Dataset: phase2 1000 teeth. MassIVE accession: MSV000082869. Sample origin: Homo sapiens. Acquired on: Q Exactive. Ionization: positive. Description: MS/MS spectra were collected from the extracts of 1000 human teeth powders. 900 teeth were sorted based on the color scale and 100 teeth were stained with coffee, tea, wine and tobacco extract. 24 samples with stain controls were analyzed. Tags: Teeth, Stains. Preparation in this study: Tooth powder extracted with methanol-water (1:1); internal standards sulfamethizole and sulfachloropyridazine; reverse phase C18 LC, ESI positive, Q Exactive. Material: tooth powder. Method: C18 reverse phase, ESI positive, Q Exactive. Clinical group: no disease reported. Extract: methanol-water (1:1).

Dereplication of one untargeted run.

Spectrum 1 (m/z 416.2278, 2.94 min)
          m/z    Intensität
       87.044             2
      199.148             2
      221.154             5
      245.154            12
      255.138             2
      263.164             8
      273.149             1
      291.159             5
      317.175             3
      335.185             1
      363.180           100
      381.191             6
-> C20H34NO8+; most likely C20H30O8 as [M+NH4]+. No structure assigned. Estimated probability 0.97.
Fragment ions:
  381.191 C20H29O7+ (H2O + NH3 lost)
  363.180 C20H27O6+ (2 H2O + NH3 lost)
  291.159 C17H23O4+ (C3H11NO4 lost)
  263.164 C16H23O3+ (C4H11NO5 lost)
  221.154 C14H21O2+ (C6H13NO6 lost)

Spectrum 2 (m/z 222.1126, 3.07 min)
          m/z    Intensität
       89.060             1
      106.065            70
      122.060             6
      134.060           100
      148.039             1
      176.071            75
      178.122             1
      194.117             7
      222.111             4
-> C12H16NO3+; most likely C12H15NO3 as [M+H]+. No structure assigned. Estimated probability 0.96.
Candidates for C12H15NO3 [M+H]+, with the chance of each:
  ethyl 3-(N-formylanilino)propanoate, CCOC(=O)CCN(C=O)c1ccccc1: 19%
  none of these: 81%
Fragment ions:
  222.111 C12H16NO3+ (precursor)
  194.117 C11H16NO2+ (CO lost)
  176.071 C10H10NO2+ (C2H6O lost)
  134.060 C8H8NO+ (C4H8O2 lost)
  122.060 C7H8NO+ (C5H8O2 lost)
  106.065 C7H8N+ (C5H8O3 lost)

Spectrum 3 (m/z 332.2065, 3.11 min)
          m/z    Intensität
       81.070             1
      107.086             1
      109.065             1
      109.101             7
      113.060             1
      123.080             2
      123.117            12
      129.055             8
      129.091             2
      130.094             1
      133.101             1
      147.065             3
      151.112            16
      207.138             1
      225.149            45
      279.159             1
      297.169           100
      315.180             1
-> Ion formula C16H30NO6+; adduct and structure open. Estimated probability 1.00.
Fragment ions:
  297.169 C16H25O5+ (H2O + NH3 lost)
  225.149 C13H21O3+ (C3H9NO3 lost)
  151.112 C10H15O+ (C6H15NO5 lost)
  129.055 C6H9O3+
  123.117 C9H15+
  109.101 C8H13+

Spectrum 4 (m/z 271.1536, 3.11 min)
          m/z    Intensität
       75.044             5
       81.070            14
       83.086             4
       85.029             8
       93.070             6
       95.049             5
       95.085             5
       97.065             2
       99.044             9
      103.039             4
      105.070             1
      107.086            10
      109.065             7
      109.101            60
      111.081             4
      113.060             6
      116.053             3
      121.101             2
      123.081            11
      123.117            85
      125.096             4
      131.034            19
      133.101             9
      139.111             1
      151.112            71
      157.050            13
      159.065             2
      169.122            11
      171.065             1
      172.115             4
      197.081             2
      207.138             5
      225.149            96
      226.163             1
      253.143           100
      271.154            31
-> Ion formula C14H23O5+; adduct and structure open. Estimated probability 0.99.
Fragment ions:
  271.154 C14H23O5+ (precursor)
  253.143 C14H21O4+ (H2O lost)
  225.149 C13H21O3+ (CH2O2 lost)
  207.138 C13H19O2+ (CH2O2 + H2O lost)
  169.122 C10H17O2+ (C4H6O3 lost)
  157.050 C7H9O4+ (C7H14O lost)
  151.112 C10H15O+ (C4H8O4 lost)
  133.101 C10H13+ (C4H10O5 lost)
  131.034 C5H7O4+ (C9H16O lost)
  125.096 C8H13O+ (C6H10O4 lost)
  123.117 C9H15+ (C5H8O5 lost)
  123.081 C8H11O+ (C6H12O4 lost)
  113.060 C6H9O2+ (C8H14O3 lost)
  109.101 C8H13+ (C6H10O5 lost)
  109.065 C7H9O+ (C7H14O4 lost)
  107.086 C8H11+ (C6H12O5 lost)
  103.039 C4H7O3+ (C10H16O2 lost)
  99.044 C5H7O2+ (C9H16O3 lost)
  95.085 C7H11+ (C7H12O5 lost)
  95.049 C6H7O+ (C8H16O4 lost)
  93.070 C7H9+ (C7H14O5 lost)
  85.029 C4H5O2+ (C10H18O3 lost)
  83.086 C6H11+ (C8H12O5 lost)
  81.070 C6H9+ (C8H14O5 lost)
  75.044 C3H7O2+ (C11H16O3 lost)

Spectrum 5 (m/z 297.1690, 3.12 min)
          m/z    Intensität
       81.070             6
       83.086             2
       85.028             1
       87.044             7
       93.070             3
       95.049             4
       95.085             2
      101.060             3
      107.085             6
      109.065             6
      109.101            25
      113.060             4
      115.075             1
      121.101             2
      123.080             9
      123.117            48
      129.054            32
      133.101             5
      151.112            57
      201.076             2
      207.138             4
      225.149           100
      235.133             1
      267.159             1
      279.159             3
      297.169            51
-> Best ion formula, uncertain: C16H25O5+. Estimated probability 0.61.
Fragment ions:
  297.169 C16H25O5+ (precursor)
  225.149 C13H21O3+ (C3H4O2 lost)
  151.112 C10H15O+ (C6H10O4 lost)
  133.101 C10H13+ (C6H12O5 lost)
  129.054 C6H9O3+ (C10H16O2 lost)
  123.117 C9H15+ (C7H10O5 lost)
  123.080 C8H11O+ (C8H14O4 lost)
  113.060 C6H9O2+ (C10H16O3 lost)
  109.101 C8H13+ (C8H12O5 lost)
  109.065 C7H9O+ (C9H16O4 lost)
  107.085 C8H11+ (C8H14O5 lost)
  87.044 C4H7O2+
  81.070 C6H9+

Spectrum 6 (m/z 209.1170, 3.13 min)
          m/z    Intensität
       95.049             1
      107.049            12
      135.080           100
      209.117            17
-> Ion formula C12H17O3+; adduct and structure open. Estimated probability 0.99.
Fragment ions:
  209.117 C12H17O3+ (precursor)
  135.080 C9H11O+ (C3H6O2 lost)
  107.049 C7H7O+ (C5H10O2 lost)

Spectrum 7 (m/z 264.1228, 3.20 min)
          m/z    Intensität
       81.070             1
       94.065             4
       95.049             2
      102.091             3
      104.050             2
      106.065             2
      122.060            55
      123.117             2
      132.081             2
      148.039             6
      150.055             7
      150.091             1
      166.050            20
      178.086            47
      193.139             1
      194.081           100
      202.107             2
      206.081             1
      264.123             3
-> Ion formula C14H18NO4+; adduct and structure open. Estimated probability 0.99.
Fragment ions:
  264.123 C14H18NO4+ (precursor)
  194.081 C10H12NO3+ (C4H6O lost)
  178.086 C10H12NO2+ (C4H6O2 lost)
  166.050 C8H8NO3+ (C6H10O lost)
  150.055 C8H8NO2+ (C6H10O2 lost)
  148.039 C8H6NO2+ (C6H12O2 lost)
  122.060 C7H8NO+ (C7H10O3 lost)

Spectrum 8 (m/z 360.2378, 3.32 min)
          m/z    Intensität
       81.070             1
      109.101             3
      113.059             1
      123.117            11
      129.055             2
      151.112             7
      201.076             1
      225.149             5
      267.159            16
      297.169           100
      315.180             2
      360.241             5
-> Best ion formula, uncertain: C18H34NO6+. Estimated probability 0.87.
Fragment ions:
  360.241 C18H34NO6+ (precursor)
  297.169 C16H25O5+ (C2H9NO lost)
  267.159 C15H23O4+ (C3H11NO2 lost)
  225.149 C13H21O3+ (C5H13NO3 lost)
  151.112 C10H15O+
  123.117 C9H15+

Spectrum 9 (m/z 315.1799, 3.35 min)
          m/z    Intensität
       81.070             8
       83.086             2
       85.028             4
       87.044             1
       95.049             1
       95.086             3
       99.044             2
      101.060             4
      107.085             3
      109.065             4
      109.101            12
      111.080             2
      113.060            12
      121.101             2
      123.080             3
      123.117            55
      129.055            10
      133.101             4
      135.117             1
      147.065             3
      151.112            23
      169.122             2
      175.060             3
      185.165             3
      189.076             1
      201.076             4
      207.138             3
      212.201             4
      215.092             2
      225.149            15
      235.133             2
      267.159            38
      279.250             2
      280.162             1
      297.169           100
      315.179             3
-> Ion formula C16H27O6+; adduct and structure open. Estimated probability 0.93.
Fragment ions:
  315.179 C16H27O6+ (precursor)
  297.169 C16H25O5+ (H2O lost)
  267.159 C15H23O4+ (CH4O2 lost)
  225.149 C13H21O3+ (C3H6O3 lost)
  151.112 C10H15O+ (C6H12O5 lost)
  129.055 C6H9O3+ (C10H18O3 lost)
  123.117 C9H15+ (C7H12O6 lost)
  113.060 C6H9O2+
  109.101 C8H13+
  101.060 C5H9O2+
  85.028 C4H5O2+
  81.070 C6H9+

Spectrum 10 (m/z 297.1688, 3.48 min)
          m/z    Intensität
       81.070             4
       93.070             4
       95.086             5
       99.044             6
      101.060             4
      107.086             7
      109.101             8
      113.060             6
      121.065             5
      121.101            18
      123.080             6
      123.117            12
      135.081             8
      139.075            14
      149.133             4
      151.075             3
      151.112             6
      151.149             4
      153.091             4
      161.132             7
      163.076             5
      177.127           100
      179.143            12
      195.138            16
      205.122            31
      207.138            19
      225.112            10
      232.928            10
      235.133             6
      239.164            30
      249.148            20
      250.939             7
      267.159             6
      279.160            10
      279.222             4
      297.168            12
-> Best ion formula, uncertain: C16H25O5+. Another ion of the same compound would help confirm this. Estimated probability 0.71.
Fragment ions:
  297.168 C16H25O5+ (precursor)
  279.160 C16H23O4+ (H2O lost)
  267.159 C15H23O4+ (CH2O lost)
  249.148 C15H21O3+ (CH4O2 lost)
  239.164 C14H23O3+ (C2H2O2 lost)
  235.133 C14H19O3+ (C2H6O2 lost)
  225.112 C12H17O4+ (C4H8O lost)
  207.138 C13H19O2+ (C3H6O3 lost)
  205.122 C13H17O2+ (C3H8O3 lost)
  195.138 C12H19O2+ (C4H6O3 lost)
  179.143 C12H19O+ (C4H6O4 lost)
  177.127 C12H17O+ (C4H8O4 lost)
  163.076 C10H11O2+ (C6H14O3 lost)
  161.132 C12H17+ (C4H8O5 lost)
  151.149 C11H19+ (C5H6O5 lost)
  151.112 C10H15O+ (C6H10O4 lost)
  139.075 C8H11O2+ (C8H14O3 lost)
  135.081 C9H11O+ (C7H14O4 lost)
  123.117 C9H15+ (C7H10O5 lost)
  123.080 C8H11O+ (C8H14O4 lost)
  121.101 C9H13+ (C7H12O5 lost)
  121.065 C8H9O+ (C8H16O4 lost)
  113.060 C6H9O2+ (C10H16O3 lost)
  109.101 C8H13+ (C8H12O5 lost)
  107.086 C8H11+ (C8H14O5 lost)
  101.060 C5H9O2+ (C11H16O3 lost)
  99.044 C5H7O2+ (C11H18O3 lost)
  95.086 C7H11+

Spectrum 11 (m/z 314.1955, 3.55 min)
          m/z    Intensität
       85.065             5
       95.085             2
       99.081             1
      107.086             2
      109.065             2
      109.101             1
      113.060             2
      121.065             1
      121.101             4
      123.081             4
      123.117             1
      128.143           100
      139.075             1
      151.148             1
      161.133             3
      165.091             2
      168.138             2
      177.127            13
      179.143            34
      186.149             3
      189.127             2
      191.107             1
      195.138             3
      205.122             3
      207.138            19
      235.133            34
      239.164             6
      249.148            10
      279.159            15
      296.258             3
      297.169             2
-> Best ion formula, uncertain: C16H28NO5+. Estimated probability 0.65.
Fragment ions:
  279.159 C16H23O4+ (H2O + NH3 lost)
  249.148 C15H21O3+ (CH7NO2 lost)
  239.164 C14H23O3+ (C2H5NO2 lost)
  235.133 C14H19O3+ (C2H9NO2 lost)
  207.138 C13H19O2+ (C3H9NO3 lost)
  179.143 C12H19O+ (C4H9NO4 lost)
  177.127 C12H17O+ (C4H11NO4 lost)
  128.143 C8H18N+ (C8H10O5 lost)
  85.065 C5H9O+

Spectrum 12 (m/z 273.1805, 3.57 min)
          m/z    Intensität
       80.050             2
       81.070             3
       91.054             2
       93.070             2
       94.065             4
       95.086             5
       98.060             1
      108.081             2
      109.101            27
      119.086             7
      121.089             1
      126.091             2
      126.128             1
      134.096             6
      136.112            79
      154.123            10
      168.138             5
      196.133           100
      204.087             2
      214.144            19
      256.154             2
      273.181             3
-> C13H25N2O4+; most likely C13H21NO4 as [M+NH4]+. No structure assigned. Estimated probability 0.97.
Fragment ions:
  273.181 C13H25N2O4+ (precursor)
  214.144 C11H20NO3+ (C2H5NO lost)
  196.133 C11H18NO2+ (C2H7NO2 lost)
  168.138 C10H18NO+ (C3H7NO3 lost)
  154.123 C9H16NO+ (C4H9NO3 lost)
  136.112 C9H14N+ (C4H11NO4 lost)
  134.096 C9H12N+ (C4H13NO4 lost)
  119.086 C9H11+ (C4H14N2O4 lost)
  109.101 C8H13+ (C5H12N2O4 lost)
  95.086 C7H11+ (C6H14N2O4 lost)
  94.065 C6H8N+ (C7H17NO4 lost)

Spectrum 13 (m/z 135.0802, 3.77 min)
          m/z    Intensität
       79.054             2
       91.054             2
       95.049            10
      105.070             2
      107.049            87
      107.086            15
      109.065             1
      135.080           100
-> Ion formula C9H11O+; adduct and structure open. Class: Phenol ethers. Estimated probability 1.00.
Fragment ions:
  135.080 C9H11O+ (precursor)
  107.086 C8H11+ (CO lost)
  107.049 C7H7O+ (C2H4 lost)
  95.049 C6H7O+ (C3H4 lost)

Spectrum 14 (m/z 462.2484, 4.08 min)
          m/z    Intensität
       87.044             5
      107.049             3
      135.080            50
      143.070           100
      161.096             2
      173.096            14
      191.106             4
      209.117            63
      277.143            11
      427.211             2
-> C25H36NO7+; most likely C25H32O7 as [M+NH4]+. No structure assigned. Class: Benzene and substituted derivatives. Estimated probability 0.99.
Candidates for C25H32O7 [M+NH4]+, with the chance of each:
  C=C(C)C(=O)OCC(O)COc1ccc(C(C)(C)c2ccc(OCC(O)CO)cc2)cc1 (in silico): 23%
  none of these: 77%
Fragment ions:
  277.143 C16H21O4+ (C9H15NO3 lost)
  209.117 C12H17O3+
  191.106 C12H15O2+
  173.096 C12H13O+
  143.070 C7H11O3+
  135.080 C9H11O+
  87.044 C4H7O2+

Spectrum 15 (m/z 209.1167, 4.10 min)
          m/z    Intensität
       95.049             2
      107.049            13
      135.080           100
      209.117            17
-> Ion formula C12H17O3+; adduct and structure open. Estimated probability 0.99.
Fragment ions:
  209.117 C12H17O3+ (precursor)
  135.080 C9H11O+ (C3H6O2 lost)
  107.049 C7H7O+ (C5H10O2 lost)

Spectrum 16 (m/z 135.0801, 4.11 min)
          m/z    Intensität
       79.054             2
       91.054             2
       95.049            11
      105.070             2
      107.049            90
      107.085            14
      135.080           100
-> Ion formula C9H11O+; adduct and structure open. Class: Phenol ethers. Estimated probability 1.00.
Fragment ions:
  135.080 C9H11O+ (precursor)
  107.085 C8H11+ (CO lost)
  107.049 C7H7O+ (C2H4 lost)
  95.049 C6H7O+ (C3H4 lost)

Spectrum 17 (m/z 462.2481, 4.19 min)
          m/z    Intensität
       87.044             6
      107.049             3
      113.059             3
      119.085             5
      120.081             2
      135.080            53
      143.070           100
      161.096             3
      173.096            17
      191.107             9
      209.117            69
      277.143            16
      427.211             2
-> C25H36NO7+; most likely C25H32O7 as [M+NH4]+. No structure assigned. Estimated probability 0.99.
Candidates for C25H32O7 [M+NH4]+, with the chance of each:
  C=C(C)C(=O)OCC(O)COc1ccc(C(C)(C)c2ccc(OCC(O)CO)cc2)cc1 (in silico): 23%
  none of these: 77%
Fragment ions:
  277.143 C16H21O4+ (C9H15NO3 lost)
  209.117 C12H17O3+
  191.107 C12H15O2+
  173.096 C12H13O+
  143.070 C7H11O3+
  135.080 C9H11O+
  119.085 C9H11+
  87.044 C4H7O2+

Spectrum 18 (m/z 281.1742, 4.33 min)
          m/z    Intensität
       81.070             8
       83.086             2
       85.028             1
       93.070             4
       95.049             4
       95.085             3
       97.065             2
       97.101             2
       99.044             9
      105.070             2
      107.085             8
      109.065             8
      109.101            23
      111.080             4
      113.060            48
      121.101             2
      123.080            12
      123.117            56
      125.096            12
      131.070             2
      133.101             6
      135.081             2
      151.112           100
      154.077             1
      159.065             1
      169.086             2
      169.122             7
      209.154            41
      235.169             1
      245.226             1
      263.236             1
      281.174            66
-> Ion formula C16H25O4+; adduct and structure open. Estimated probability 0.99.
Fragment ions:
  281.174 C16H25O4+ (precursor)
  209.154 C13H21O2+ (C3H4O2 lost)
  169.122 C10H17O2+ (C6H8O2 lost)
  151.112 C10H15O+ (C6H10O3 lost)
  133.101 C10H13+ (C6H12O4 lost)
  125.096 C8H13O+ (C8H12O3 lost)
  123.117 C9H15+ (C7H10O4 lost)
  123.080 C8H11O+ (C8H14O3 lost)
  113.060 C6H9O2+ (C10H16O2 lost)
  109.101 C8H13+ (C8H12O4 lost)
  109.065 C7H9O+ (C9H16O3 lost)
  107.085 C8H11+ (C8H14O4 lost)
  99.044 C5H7O2+ (C11H18O2 lost)
  95.049 C6H7O+ (C10H18O3 lost)
  81.070 C6H9+
